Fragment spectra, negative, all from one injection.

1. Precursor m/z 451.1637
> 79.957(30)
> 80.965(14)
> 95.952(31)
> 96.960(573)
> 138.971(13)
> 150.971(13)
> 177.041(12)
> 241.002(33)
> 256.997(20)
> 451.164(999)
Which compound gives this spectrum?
C19H31O10S-; most likely C19H32O10S as [M-H]-. No structure assigned. Collision energy 27.5.
Assigned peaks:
  96.960: HO4S-
  451.164: precursor

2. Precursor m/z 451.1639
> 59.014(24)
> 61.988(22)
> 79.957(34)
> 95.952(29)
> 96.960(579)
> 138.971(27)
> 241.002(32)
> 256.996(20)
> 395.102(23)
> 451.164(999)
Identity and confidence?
C19H31O10S-; most likely C19H32O10S as [M-H]-. No structure assigned. Collision energy 27.5.
Assigned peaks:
  59.014: C2H3O2-
  96.960: HO4S-
  138.971: C2H3O5S-
  241.002: C6H9O8S-
  451.164: precursor

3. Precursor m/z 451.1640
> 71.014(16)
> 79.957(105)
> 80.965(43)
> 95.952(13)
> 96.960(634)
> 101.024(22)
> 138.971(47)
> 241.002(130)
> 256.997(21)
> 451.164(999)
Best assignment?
C19H31O10S-; most likely C19H32O10S as [M-H]-. No structure assigned. Collision energy 27.5.
Assigned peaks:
  80.965: HO3S-
  96.960: HO4S-
  138.971: C2H3O5S-
  241.002: C6H9O8S-
  451.164: precursor

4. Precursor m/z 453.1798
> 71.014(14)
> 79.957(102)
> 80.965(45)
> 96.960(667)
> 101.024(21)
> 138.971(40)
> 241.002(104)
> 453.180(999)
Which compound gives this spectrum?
C19H33O10S-; most likely C19H34O10S as [M-H]-. No structure assigned. Collision energy 27.5.
Assigned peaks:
  80.965: HO3S-
  96.960: HO4S-
  138.971: C2H3O5S-
  241.002: C6H9O8S-
  453.180: precursor

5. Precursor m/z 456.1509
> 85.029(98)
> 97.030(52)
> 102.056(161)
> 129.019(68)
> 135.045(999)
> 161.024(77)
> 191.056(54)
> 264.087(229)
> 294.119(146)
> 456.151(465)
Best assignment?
C20H26NO11-; most likely C20H27NO11 as [M-H]-. No structure assigned. Collision energy 27.5.
Assigned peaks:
  85.029: C4H5O2-
  97.030: C5H5O2-
  102.056: C4H8NO2-
  129.019: C5H5O4-
  135.045: C8H7O2-
  161.024: C9H5O3-
  191.056: C7H11O6-
  264.087: C13H14NO5- loss of C7H12O6
  294.119: C11H20NO8- loss of C9H6O3
  456.151: precursor

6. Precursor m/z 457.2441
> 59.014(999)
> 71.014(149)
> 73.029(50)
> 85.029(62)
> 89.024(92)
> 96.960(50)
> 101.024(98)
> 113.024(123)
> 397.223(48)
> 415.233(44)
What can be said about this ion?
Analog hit: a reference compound | CC1=CC2C(CC1OC1OC(CO)C(O)C(O)C1O)C(C)CC(=O)C2C(C)C | [M+HCOO]- | delta +14.0157 | +CH2. Likely C22H36O7, observed as [M+HCOO]-. Suggests one more CH2 (methylated form or homolog). Collision energy 27.5.
Assigned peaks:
  59.014: C2H3O2-
  71.014: C3H3O2-
  73.029: C3H5O2-
  85.029: C4H5O2-
  89.024: C3H5O3-
  101.024: C4H5O3-
  113.024: C5H5O3-
  397.223: C21H33O7- loss of C2H4O2

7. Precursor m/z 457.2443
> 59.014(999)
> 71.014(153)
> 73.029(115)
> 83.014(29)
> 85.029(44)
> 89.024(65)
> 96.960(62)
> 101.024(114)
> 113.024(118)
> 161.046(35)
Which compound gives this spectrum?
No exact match. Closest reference: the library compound, CC1=CC2C(CC1OC1OC(CO)C(O)C(O)C1O)C(C)CC(=O)C2C(C)C ([M+HCOO]- 443.2287), shifted by +14.0157 (+CH2). So [M+HCOO]- of C22H36O7. Suggests one more CH2 (methylated form or homolog). Collision energy 27.5.
Assigned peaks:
  59.014: C2H3O2-
  71.014: C3H3O2-
  73.029: C3H5O2-
  85.029: C4H5O2-
  89.024: C3H5O3-
  101.024: C4H5O3-
  113.024: C5H5O3-
  161.046: C6H9O5-

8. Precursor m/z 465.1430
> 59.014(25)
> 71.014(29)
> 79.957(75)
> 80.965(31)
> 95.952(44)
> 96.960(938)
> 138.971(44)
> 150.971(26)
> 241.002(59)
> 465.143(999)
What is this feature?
C19H29O11S-; most likely C19H30O11S as [M-H]-. No structure assigned. Collision energy 27.5.
Assigned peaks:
  96.960: HO4S-
  138.971: C2H3O5S-
  465.143: precursor

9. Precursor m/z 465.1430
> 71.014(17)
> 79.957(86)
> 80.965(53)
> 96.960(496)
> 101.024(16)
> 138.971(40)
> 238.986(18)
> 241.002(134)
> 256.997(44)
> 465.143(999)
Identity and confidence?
C19H29O11S-; most likely C19H30O11S as [M-H]-. No structure assigned. Collision energy 27.5.
Assigned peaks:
  80.965: HO3S-
  96.960: HO4S-
  138.971: C2H3O5S-
  241.002: C6H9O8S-
  256.997: C6H9O9S-
  465.143: precursor

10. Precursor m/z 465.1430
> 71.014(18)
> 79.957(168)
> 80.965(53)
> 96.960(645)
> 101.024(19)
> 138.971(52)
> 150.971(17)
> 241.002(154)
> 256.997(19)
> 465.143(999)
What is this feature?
C19H29O11S-; most likely C19H30O11S as [M-H]-. No structure assigned. Collision energy 27.5.
Assigned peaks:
  80.965: HO3S-
  96.960: HO4S-
  138.971: C2H3O5S-
  241.002: C6H9O8S-
  465.143: precursor

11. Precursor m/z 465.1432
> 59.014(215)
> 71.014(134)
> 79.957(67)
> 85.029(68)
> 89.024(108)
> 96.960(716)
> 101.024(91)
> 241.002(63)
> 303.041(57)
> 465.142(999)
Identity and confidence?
C19H29O11S-; most likely C19H30O11S as [M-H]-. No structure assigned. Collision energy 27.5.
Assigned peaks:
  59.014: C2H3O2-
  71.014: C3H3O2-
  85.029: C4H5O2-
  89.024: C3H5O3-
  96.960: HO4S-
  101.024: C4H5O3-
  241.002: C6H9O8S-
  465.142: precursor

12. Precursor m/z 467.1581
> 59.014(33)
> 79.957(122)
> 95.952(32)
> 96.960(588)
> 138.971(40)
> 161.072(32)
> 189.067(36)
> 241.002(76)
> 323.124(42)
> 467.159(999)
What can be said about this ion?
C19H31O11S-; most likely C19H32O11S as [M-H]-. No structure assigned. Collision energy 27.5.
Assigned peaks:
  59.014: C2H3O2-
  96.960: HO4S-
  138.971: C2H3O5S-
  241.002: C6H9O8S-
  467.159: precursor

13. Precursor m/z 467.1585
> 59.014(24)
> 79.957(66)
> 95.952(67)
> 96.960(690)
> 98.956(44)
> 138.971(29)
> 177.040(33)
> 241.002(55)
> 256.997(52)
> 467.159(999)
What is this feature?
C19H31O11S-; most likely C19H32O11S as [M-H]-. No structure assigned. Collision energy 27.5.
Assigned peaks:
  96.960: HO4S-
  138.971: C2H3O5S-
  177.040: C6H9O6-
  256.997: C6H9O9S-
  467.159: precursor

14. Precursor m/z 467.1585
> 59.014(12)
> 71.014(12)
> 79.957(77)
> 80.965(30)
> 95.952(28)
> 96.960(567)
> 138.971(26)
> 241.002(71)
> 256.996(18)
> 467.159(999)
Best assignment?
C19H31O11S-; most likely C19H32O11S as [M-H]-. No structure assigned. Collision energy 27.5.
Assigned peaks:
  80.965: HO3S-
  96.960: HO4S-
  138.971: C2H3O5S-
  241.002: C6H9O8S-
  467.159: precursor

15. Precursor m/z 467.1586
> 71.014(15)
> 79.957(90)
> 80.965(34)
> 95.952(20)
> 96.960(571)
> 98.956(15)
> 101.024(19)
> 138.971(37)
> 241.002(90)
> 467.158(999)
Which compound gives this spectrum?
C19H31O11S-; most likely C19H32O11S as [M-H]-. No structure assigned. Collision energy 27.5.
Assigned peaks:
  80.965: HO3S-
  96.960: HO4S-
  138.971: C2H3O5S-
  241.002: C6H9O8S-
  467.158: precursor

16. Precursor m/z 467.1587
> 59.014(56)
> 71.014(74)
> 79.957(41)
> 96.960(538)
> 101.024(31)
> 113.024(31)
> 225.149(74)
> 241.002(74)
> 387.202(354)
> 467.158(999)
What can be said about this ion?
C19H31O11S-; most likely C19H32O11S as [M-H]-. No structure assigned. Collision energy 27.5.
Assigned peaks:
  59.014: C2H3O2-
  71.014: C3H3O2-
  96.960: HO4S-
  101.024: C4H5O3-
  113.024: C5H5O3-
  225.149: C13H21O3-
  241.002: C6H9O8S-
  387.202: C19H31O8- loss of SO3
  467.158: precursor

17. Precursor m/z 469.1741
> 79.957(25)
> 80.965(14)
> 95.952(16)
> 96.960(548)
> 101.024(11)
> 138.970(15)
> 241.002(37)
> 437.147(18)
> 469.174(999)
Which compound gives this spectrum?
C19H33O11S-; most likely C19H34O11S as [M-H]-. No structure assigned. Collision energy 27.5.
Chance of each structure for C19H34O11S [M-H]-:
  CC(C=CC1C(C)C(O)C(O)CC1(C)C)OC1OC(CO)C(OS(=O)(=O)O)C(O)C1O (10%)
  none of these (90%)
Assigned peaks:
  96.960: HO4S-
  241.002: C6H9O8S-
  469.174: precursor

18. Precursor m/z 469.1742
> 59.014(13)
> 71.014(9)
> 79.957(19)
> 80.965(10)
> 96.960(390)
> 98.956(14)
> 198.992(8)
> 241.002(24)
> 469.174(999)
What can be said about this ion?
C19H33O11S-; most likely C19H34O11S as [M-H]-. No structure assigned. Collision energy 27.5.
Chance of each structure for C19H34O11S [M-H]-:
  CC(C=CC1C(C)C(O)C(O)CC1(C)C)OC1OC(CO)C(OS(=O)(=O)O)C(O)C1O (10%)
  none of these (90%)
Assigned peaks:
  96.960: HO4S-
  241.002: C6H9O8S-
  469.174: precursor

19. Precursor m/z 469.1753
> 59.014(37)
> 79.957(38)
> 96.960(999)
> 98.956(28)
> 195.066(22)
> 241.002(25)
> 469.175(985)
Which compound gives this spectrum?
C19H33O11S-; most likely C19H34O11S as [M-H]-. No structure assigned. Collision energy 27.5.
Chance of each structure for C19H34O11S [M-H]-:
  CC(C=CC1C(C)C(O)C(O)CC1(C)C)OC1OC(CO)C(OS(=O)(=O)O)C(O)C1O (10%)
  none of these (90%)
Assigned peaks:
  96.960: HO4S-
  469.175: precursor

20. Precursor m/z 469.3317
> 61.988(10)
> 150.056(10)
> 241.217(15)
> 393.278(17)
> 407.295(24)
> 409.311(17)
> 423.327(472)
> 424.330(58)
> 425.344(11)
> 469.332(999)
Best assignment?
Composition C30H45O4-; not identified further. Likely class: Prenol lipids. Collision energy 27.5.
Assigned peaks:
  423.327: C29H43O2- loss of CH2O2
  469.332: precursor

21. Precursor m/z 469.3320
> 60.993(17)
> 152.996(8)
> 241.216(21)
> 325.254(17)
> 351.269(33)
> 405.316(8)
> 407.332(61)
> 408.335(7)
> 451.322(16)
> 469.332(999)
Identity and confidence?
Composition C30H45O4-; not identified further. Collision energy 27.5.
Assigned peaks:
  60.993: CHO3-
  325.254: C23H33O- loss of C7H12O3
  405.316: C29H41O- loss of CH2O2 + H2O
  407.332: C29H43O- loss of CH2O3
  451.322: C30H43O3- loss of H2O
  469.332: precursor

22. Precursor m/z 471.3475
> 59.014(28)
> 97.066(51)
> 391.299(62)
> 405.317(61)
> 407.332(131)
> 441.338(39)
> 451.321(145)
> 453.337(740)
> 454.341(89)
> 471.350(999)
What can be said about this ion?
Composition C30H47O4-; not identified further. Likely class: Prenol lipids. Collision energy 27.5.
Assigned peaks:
  97.066: C6H9O-
  405.317: C29H41O- loss of CH6O3
  407.332: C29H43O- loss of CH2O2 + H2O
  441.338: C29H45O3- loss of CH2O
  453.337: C30H45O3- loss of H2O
  471.350: precursor

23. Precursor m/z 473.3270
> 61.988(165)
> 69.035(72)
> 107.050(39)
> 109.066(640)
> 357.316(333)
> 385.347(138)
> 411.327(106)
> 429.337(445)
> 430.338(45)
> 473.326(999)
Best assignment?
Composition C29H45O5-; not identified further. Collision energy 27.5.
Assigned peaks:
  69.035: C4H5O-
  107.050: C7H7O-
  109.066: C7H9O-
  357.316: C25H41O- loss of C4H4O4
  385.347: C27H45O- loss of C2O4
  411.327: C28H43O2- loss of CH2O3
  429.337: C28H45O3- loss of CO2
  473.326: precursor

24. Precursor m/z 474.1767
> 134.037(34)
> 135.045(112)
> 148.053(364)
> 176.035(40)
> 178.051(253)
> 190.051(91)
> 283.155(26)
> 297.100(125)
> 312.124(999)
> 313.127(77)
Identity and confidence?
C24H28NO9-; most likely C24H29NO9 as [M-H]-. No structure assigned. Likely class: Organooxygen compounds. Collision energy 27.5.
Chance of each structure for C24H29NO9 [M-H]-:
  N-feruloyl tyramine-4-O-glucoside, COc1cc(C=CC(=O)NCCc2ccc(OC3OC(CO)C(O)C(O)C3O)cc2)ccc1O (44%)
  COc1cc(C=CC(=O)NCCc2ccc(O)cc2)ccc1OC1OC(CO)C(O)C(O)C1O (3%)
  none of these (53%)
Assigned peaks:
  135.045: C8H7O2-
  148.053: C9H8O2-•
  176.035: C9H6NO3-
  178.051: C9H8NO3-
  190.051: C10H8NO3-
  297.100: C17H15NO4-•
  312.124: C18H18NO4- loss of C6H10O5

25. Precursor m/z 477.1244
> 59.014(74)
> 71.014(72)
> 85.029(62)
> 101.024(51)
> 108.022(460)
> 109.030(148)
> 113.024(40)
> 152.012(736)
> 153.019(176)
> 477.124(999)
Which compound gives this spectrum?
C19H25O14-; most likely C19H26O14 as [M-H]-. No structure assigned. Likely class: Organooxygen compounds. Collision energy 27.5.
Chance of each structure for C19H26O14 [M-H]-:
  O=C(O)c1cc(OC2OC(CO)C(O)C(O)C2OC2OC(CO)C(O)C(O)C2O)ccc1O (in silico) (12%)
  none of these (88%)
Assigned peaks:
  59.014: C2H3O2-
  71.014: C3H3O2-
  85.029: C4H5O2-
  101.024: C4H5O3-
  108.022: C6H4O2-•
  109.030: C6H5O2-
  113.024: C5H5O3-
  152.012: C7H4O4-•
  153.019: C7H5O4-
  477.124: precursor

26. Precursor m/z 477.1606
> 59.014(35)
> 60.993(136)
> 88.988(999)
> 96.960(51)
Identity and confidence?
Composition C20H29O13-; not identified further. Collision energy 27.5.
Assigned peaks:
  60.993: CHO3-
  88.988: C2HO4-

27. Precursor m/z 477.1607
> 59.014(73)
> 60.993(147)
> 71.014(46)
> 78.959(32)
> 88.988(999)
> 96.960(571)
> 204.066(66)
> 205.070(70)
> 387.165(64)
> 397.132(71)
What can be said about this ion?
Composition C20H29O13-; not identified further. Collision energy 27.5.
Assigned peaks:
  59.014: C2H3O2-
  60.993: CHO3-
  71.014: C3H3O2-
  88.988: C2HO4-

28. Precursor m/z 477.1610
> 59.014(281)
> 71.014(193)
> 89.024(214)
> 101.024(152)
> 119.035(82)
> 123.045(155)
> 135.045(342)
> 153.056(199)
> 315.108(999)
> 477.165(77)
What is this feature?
C20H29O13-; most likely C20H30O13 as [M-H]-. No structure assigned. Likely class: Organooxygen compounds. Collision energy 27.5.
Assigned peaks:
  59.014: C2H3O2-
  71.014: C3H3O2-
  89.024: C3H5O3-
  101.024: C4H5O3-
  119.035: C4H7O4-
  123.045: C7H7O2-
  135.045: C8H7O2-
  153.056: C8H9O3-
  315.108: C14H19O8- loss of C6H10O5
  477.165: precursor

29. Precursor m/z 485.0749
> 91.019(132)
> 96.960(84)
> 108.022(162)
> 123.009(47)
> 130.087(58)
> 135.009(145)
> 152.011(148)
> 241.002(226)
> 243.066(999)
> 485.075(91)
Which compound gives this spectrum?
Not annotated. Collision energy 27.5.

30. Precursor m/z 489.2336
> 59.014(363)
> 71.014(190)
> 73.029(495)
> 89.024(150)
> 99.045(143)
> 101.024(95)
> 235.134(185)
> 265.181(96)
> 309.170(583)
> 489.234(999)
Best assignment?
C23H37O11-; most likely C23H38O11 as [M-H]-. No structure assigned. Collision energy 27.5.
Assigned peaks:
  59.014: C2H3O2-
  71.014: C3H3O2-
  73.029: C3H5O2-
  89.024: C3H5O3-
  99.045: C5H7O2-
  101.024: C4H5O3-
  235.134: C14H19O3-
  265.181: C16H25O3-
  309.170: C17H25O5- loss of C6H12O6
  489.234: precursor

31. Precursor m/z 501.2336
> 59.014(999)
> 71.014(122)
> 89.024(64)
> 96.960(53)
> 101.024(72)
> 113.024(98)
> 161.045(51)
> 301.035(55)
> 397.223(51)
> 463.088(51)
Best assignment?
C24H37O11-; most likely C24H38O11 as [M-H]-. No structure assigned. Likely class: Prenol lipids. Collision energy 27.5.
Assigned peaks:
  59.014: C2H3O2-
  71.014: C3H3O2-
  89.024: C3H5O3-
  101.024: C4H5O3-
  113.024: C5H5O3-
  161.045: C6H9O5-
  397.223: C21H33O7- loss of C3H4O4

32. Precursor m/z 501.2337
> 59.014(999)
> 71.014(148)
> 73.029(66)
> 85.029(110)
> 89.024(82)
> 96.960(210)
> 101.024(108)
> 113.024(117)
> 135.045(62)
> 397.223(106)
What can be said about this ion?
C24H37O11-; most likely C24H38O11 as [M-H]-. No structure assigned. Likely class: Prenol lipids. Collision energy 27.5.
Assigned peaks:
  59.014: C2H3O2-
  71.014: C3H3O2-
  73.029: C3H5O2-
  85.029: C4H5O2-
  89.024: C3H5O3-
  101.024: C4H5O3-
  113.024: C5H5O3-
  135.045: C8H7O2-
  397.223: C21H33O7- loss of C3H4O4

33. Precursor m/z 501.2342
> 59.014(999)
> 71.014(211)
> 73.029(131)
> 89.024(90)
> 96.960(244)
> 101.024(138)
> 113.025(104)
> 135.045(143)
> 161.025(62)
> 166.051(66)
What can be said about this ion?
C24H37O11-; most likely C24H38O11 as [M-H]-. No structure assigned. Likely class: Prenol lipids. Collision energy 27.5.
Assigned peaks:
  59.014: C2H3O2-
  71.014: C3H3O2-
  73.029: C3H5O2-
  89.024: C3H5O3-
  101.024: C4H5O3-
  113.025: C5H5O3-
  135.045: C8H7O2-
  161.025: C9H5O3-

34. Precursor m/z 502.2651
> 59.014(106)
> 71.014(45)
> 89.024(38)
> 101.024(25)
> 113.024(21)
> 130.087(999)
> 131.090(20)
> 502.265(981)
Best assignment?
C24H40NO10-; most likely C24H41NO10 as [M-H]-. No structure assigned. Collision energy 27.5.
Assigned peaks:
  59.014: C2H3O2-
  71.014: C3H3O2-
  130.087: C6H12NO2-
  502.265: precursor

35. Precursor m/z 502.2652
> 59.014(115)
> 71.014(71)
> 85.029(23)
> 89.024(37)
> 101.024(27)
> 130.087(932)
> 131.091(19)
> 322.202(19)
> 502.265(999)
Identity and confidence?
C24H40NO10-; most likely C24H41NO10 as [M-H]-. No structure assigned. Collision energy 27.5.
Assigned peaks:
  59.014: C2H3O2-
  71.014: C3H3O2-
  130.087: C6H12NO2-
  502.265: precursor

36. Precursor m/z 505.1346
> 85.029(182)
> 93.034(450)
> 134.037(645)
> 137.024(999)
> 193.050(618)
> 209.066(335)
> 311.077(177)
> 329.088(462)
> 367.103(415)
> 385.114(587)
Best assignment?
C24H25O12-; most likely C24H26O12 as [M-H]-. No structure assigned. Collision energy 27.5.
Assigned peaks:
  85.029: C4H5O2-
  93.034: C6H5O-
  134.037: C8H6O2-•
  137.024: C7H5O3-
  193.050: C10H9O4-
  209.066: C7H13O7-
  311.077: C14H15O8- loss of C10H10O4
  329.088: C14H17O9- loss of C10H8O3
  367.103: C17H19O9- loss of C7H6O3
  385.114: C17H21O10- loss of C7H4O2

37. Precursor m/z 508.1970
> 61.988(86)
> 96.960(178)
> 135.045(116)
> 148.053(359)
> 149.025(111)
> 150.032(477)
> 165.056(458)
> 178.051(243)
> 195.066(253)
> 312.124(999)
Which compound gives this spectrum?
Composition C28H30NO8-; not identified further. Collision energy 27.5.
Assigned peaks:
  135.045: C8H7O2-
  148.053: C9H8O2-•
  149.025: C8H5O3-
  150.032: C8H6O3-•
  165.056: C9H9O3-
  178.051: C9H8NO3-
  195.066: C10H11O4-
  312.124: C18H18NO4- loss of C10H12O4

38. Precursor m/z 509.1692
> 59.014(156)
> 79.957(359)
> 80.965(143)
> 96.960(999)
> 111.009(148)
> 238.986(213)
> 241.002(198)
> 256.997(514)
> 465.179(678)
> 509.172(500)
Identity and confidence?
C21H33O12S-; most likely C21H34O12S as [M-H]-. No structure assigned. Collision energy 27.5.
Assigned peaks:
  59.014: C2H3O2-
  80.965: HO3S-
  96.960: HO4S-
  111.009: C5H3O3-
  238.986: C6H7O8S-
  241.002: C6H9O8S-
  256.997: C6H9O9S-
  509.172: precursor

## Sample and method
Species named by the depositors: Bassia scoparia
Instrument: Q Exactive
Study: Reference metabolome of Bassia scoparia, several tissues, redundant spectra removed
